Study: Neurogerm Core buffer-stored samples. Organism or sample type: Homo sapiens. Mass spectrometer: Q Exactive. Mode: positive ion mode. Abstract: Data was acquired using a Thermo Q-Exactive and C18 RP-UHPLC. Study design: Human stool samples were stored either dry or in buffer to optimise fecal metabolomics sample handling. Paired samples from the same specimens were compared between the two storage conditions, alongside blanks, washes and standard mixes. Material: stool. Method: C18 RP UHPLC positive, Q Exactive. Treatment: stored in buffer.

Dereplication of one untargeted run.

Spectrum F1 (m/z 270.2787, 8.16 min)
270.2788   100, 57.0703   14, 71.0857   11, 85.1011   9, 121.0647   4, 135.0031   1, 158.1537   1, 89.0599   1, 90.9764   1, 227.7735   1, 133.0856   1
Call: Ion formula C17H36NO+; adduct and structure open.
Peaks: 270.2788 C17H36NO+ precursor | 158.1537 C9H20NO+ | 85.1011 C6H13+ | 71.0857 C5H11+ | 57.0703 C4H9+

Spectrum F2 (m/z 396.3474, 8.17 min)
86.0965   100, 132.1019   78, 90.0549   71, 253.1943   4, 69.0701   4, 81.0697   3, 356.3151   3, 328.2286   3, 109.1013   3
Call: C24H46NO3+; most likely C24H45NO3 as [M+H]+. No structure assigned.
Peaks: 132.1019 C6H14NO2+ | 90.0549 C3H8NO2+ | 86.0965 C5H12N+

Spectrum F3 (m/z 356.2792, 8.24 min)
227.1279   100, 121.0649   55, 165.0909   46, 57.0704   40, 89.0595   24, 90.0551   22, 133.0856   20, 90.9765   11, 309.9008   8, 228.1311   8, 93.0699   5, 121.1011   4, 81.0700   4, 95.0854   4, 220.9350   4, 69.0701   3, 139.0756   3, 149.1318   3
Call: Ion formula C20H38NO4+; adduct and structure open. Class: Benzene and substituted derivatives.
Peaks: 227.1279 C12H19O4+ | 165.0909 C10H13O2+ | 121.1011 C9H13+ | 121.0649 C8H9O+ | 93.0699 C7H9+ | 81.0700 C6H9+ | 57.0704 C4H9+

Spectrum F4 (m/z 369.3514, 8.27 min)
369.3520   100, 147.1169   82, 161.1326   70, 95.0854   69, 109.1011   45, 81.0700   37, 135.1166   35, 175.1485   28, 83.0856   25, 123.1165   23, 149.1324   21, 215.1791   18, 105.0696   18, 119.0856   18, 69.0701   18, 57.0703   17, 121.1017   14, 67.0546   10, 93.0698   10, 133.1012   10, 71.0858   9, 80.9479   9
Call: Ion formula C27H45+; adduct and structure open. Class: Steroids and steroid derivatives.
Peaks: 369.3520 C27H45+ precursor | 215.1791 C16H23+ | 175.1485 C13H19+ | 161.1326 C12H17+ | 149.1324 C11H17+ | 147.1169 C11H15+ | 135.1166 C10H15+ | 133.1012 C10H13+ | 123.1165 C9H15+ | 121.1017 C9H13+ | 119.0856 C9H11+ | 109.1011 C8H13+ | 105.0696 C8H9+ | 95.0854 C7H11+ | 93.0698 C7H9+ | 83.0856 C6H11+ | 81.0700 C6H9+ | 71.0858 C5H11+ | 69.0701 C5H9+ | 67.0546 C5H7+ | 57.0703 C4H9+

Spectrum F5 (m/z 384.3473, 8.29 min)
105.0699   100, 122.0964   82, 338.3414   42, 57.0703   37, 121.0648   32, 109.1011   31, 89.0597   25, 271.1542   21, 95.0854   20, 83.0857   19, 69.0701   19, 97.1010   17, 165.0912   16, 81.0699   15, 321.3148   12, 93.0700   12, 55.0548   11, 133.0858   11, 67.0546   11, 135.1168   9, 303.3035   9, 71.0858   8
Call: C23H46NO3+; most likely C23H45NO3 as [M+H]+. No structure assigned.
Possible structures for C23H45NO3 [M+H]+ (probability): 23-amino-23-oxotricosanoic acid, NC(=O)CCCCCCCCCCCCCCCCCCCCCC(=O)O (23%) | something else (77%)
Peaks: 338.3414 C22H44NO+ | 321.3148 C22H41O+ | 303.3035 C22H39+ | 165.0912 C10H13O2+ | 135.1168 C10H15+ | 122.0964 C8H12N+ | 121.0648 C8H9O+ | 109.1011 C8H13+ | 105.0699 C8H9+ | 97.1010 C7H13+ | 95.0854 C7H11+ | 93.0700 C7H9+ | 83.0857 C6H11+ | 81.0699 C6H9+ | 71.0858 C5H11+ | 69.0701 C5H9+ | 67.0546 C5H7+ | 57.0703 C4H9+ | 55.0548 C4H7+

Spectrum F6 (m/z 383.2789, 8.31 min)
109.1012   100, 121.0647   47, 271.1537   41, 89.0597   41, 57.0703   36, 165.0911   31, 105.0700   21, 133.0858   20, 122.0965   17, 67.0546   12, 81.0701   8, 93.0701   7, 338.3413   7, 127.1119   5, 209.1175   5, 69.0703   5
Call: C22H39O5+; most likely C22H38O5 as [M+H]+. No structure assigned.
Possible structures for C22H38O5 [M+H]+ (probability): Triton X-45(n=4), CC(C)(C)CC(C)(C)c1ccc(OCCOCCOCCOCCO)cc1 (45%) | something else (55%)
Peaks: 271.1537 C14H23O5+ | 209.1175 C12H17O3+ | 165.0911 C10H13O2+ | 127.1119 C8H15O+ | 121.0647 C8H9O+ | 109.1012 C8H13+ | 105.0700 C8H9+ | 93.0701 C7H9+ | 81.0701 C6H9+ | 69.0703 C5H9+ | 67.0546 C5H7+ | 57.0703 C4H9+

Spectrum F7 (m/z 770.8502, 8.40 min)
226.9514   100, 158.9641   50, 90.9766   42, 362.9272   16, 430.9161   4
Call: Not annotated.

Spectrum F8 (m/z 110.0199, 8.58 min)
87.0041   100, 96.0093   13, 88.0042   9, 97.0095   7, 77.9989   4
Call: Unknown.

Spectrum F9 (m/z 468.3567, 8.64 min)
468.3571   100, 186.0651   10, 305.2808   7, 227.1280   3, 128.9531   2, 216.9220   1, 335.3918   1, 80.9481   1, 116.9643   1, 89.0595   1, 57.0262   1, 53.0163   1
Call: Not annotated.

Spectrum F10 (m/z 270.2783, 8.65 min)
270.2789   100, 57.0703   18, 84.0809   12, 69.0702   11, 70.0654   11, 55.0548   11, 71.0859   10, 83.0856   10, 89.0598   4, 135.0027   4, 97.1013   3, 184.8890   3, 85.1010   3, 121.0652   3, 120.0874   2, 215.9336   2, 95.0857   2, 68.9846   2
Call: Ion formula C17H36NO+; adduct and structure open.
Peaks: 270.2789 C17H36NO+ precursor | 97.1013 C7H13+ | 95.0857 C7H11+ | 85.1010 C6H13+ | 84.0809 C5H10N+ | 83.0856 C6H11+ | 71.0859 C5H11+ | 70.0654 C4H8N+ | 69.0702 C5H9+ | 57.0703 C4H9+ | 55.0548 C4H7+

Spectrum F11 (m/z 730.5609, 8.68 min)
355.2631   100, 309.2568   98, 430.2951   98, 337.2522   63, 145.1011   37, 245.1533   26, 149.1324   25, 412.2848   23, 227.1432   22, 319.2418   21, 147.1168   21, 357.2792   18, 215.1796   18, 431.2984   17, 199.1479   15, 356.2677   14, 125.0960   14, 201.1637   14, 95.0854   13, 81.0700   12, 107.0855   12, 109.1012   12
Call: C44H76NO7+; most likely C44H75NO7 as [M+H]+. No structure assigned. Class: Steroids and steroid derivatives.
Possible structures for C44H75NO7 [M+H]+ (probability): CCCCCCC(O)CCCCCCCCCCC(=O)OC1CCC2(C)C(CCC3C2CC(=O)C2(C)C(C(C)CCC(=O)NCC(=O)O)CCC32)C1 (in silico) (22%) | something else (78%)
Peaks: 430.2951 C26H40NO4+ | 412.2848 C26H38NO3+ | 357.2792 C24H37O2+ | 355.2631 C24H35O2+ | 337.2522 C24H33O+ | 319.2418 C24H31+ | 309.2568 C23H33+ | 245.1533 C16H21O2+ | 227.1432 C16H19O+ | 215.1796 C16H23+ | 201.1637 C15H21+ | 199.1479 C15H19+ | 149.1324 C11H17+ | 147.1168 C11H15+ | 145.1011 C11H13+ | 125.0960 C8H13O+ | 109.1012 C8H13+ | 107.0855 C8H11+ | 95.0854 C7H11+ | 81.0700 C6H9+

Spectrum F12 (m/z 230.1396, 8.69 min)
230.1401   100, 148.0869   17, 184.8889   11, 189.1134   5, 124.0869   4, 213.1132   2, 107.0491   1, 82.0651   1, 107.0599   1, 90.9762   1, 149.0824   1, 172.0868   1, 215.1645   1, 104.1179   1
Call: Ion formula C12H16N5+; adduct and structure open.
Peaks: 230.1401 C12H16N5+ precursor | 213.1132 C12H13N4+ | 189.1134 C10H13N4+ | 172.0868 C10H10N3+ | 149.0824 C7H9N4+ | 148.0869 C8H10N3+ | 124.0869 C6H10N3+ | 107.0599 C6H7N2+ | 82.0651 C5H8N+

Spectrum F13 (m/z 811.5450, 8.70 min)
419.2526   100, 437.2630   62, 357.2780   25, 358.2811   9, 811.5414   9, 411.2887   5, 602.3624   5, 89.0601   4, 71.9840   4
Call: No confident match or formula.

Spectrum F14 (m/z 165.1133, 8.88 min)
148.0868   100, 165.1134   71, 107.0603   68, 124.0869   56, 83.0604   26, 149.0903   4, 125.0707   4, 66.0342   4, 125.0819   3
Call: Ion formula C8H13N4+; adduct and structure open.
Peaks: 165.1134 C8H13N4+ precursor | 148.0868 C8H10N3+ | 124.0869 C6H10N3+ | 107.0603 C6H7N2+ | 83.0604 C4H7N2+

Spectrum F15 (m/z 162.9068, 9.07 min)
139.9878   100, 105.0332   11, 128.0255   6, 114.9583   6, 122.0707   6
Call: Unknown.

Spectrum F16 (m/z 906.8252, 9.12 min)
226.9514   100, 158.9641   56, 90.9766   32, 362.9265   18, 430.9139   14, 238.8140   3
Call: Unknown.

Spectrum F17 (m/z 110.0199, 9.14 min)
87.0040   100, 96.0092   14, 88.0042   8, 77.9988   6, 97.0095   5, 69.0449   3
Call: No confident match or formula.

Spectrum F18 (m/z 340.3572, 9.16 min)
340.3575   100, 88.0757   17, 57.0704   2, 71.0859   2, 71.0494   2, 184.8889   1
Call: C22H46NO+; most likely C22H45NO as [M+H]+. No structure assigned.
Possible structures for C22H45NO [M+H]+ (probability): N-octadecylbutanamide, CCCCCCCCCCCCCCCCCCNC(=O)CCC (47%) | 2-methyl-N-octadecylpropanamide, CCCCCCCCCCCCCCCCCCNC(=O)C(C)C (4%) | something else (49%)
Peaks: 340.3575 C22H46NO+ precursor | 88.0757 C4H10NO+ | 71.0859 C5H11+ | 71.0494 C4H7O+ | 57.0704 C4H9+

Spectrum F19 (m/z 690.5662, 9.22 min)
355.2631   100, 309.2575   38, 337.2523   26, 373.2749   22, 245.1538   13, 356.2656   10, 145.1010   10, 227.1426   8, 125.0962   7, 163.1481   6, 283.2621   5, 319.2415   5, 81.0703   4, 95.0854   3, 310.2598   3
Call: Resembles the [M+NH4]+ spectrum of *OC1CCC2(C)C(CCC3C2CC(=O)C2(C)C(C(C)CCC(=O)O)CCC32)C1 with * = one 18:1 acyl chain (m/z 672.5562); the precursor differs by +H2O. Ion formula C42H76NO6+. The scaffold is a hypothesis.
Peaks: 373.2749 C24H37O3+ | 355.2631 C24H35O2+ | 337.2523 C24H33O+ | 319.2415 C24H31+ | 309.2575 C23H33+ | 245.1538 C16H21O2+ | 227.1426 C16H19O+ | 163.1481 C12H19+ | 145.1010 C11H13+ | 125.0962 C8H13O+ | 95.0854 C7H11+ | 81.0703 C6H9+

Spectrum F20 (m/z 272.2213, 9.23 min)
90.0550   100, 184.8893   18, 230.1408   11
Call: C15H30NO3+; most likely C15H29NO3 as [M+H]+. No structure assigned. Class: Carboxylic acids and derivatives.
Possible structures for C15H29NO3 [M+H]+ (probability): 2-(dodecanoylamino)propanoic acid, CCCCCCCCCCCC(=O)NC(C)C(=O)O (7%) | N-Dodecanoyl-N-methylglycine, CCCCCCCCCCCC(=O)N(C)CC(=O)O (6%) | something else (87%)
Peaks: 90.0550 C3H8NO2+

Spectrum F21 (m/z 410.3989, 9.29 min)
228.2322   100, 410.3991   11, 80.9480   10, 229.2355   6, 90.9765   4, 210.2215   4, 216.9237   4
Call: Ion formula C26H52NO2+; adduct and structure open. Class: Fatty Acyls.
Peaks: 410.3991 C26H52NO2+ precursor | 228.2322 C14H30NO+

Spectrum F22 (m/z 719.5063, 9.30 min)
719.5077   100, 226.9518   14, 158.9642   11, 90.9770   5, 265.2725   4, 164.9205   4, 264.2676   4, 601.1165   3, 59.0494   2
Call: Unassigned.

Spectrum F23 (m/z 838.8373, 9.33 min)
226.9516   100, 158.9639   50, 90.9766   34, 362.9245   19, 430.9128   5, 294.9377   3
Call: No annotation.

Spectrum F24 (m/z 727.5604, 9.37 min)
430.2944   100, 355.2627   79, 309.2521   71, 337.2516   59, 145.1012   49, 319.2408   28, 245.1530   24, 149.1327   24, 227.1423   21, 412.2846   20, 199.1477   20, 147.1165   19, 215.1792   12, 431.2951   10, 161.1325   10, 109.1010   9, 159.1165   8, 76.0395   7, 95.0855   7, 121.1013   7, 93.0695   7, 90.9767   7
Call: C44H75N2O6+; most likely C44H71NO6 as [M+NH4]+. No structure assigned.
Peaks: 430.2944 C26H40NO4+ | 412.2846 C26H38NO3+ | 355.2627 C24H35O2+ | 337.2516 C24H33O+ | 319.2408 C24H31+ | 245.1530 C16H21O2+ | 227.1423 C16H19O+ | 215.1792 C16H23+ | 199.1477 C15H19+ | 161.1325 C12H17+ | 159.1165 C12H15+ | 149.1327 C11H17+ | 147.1165 C11H15+ | 145.1012 C11H13+ | 121.1013 C9H13+ | 109.1010 C8H13+ | 95.0855 C7H11+ | 93.0695 C7H9+ | 76.0395 C2H6NO2+
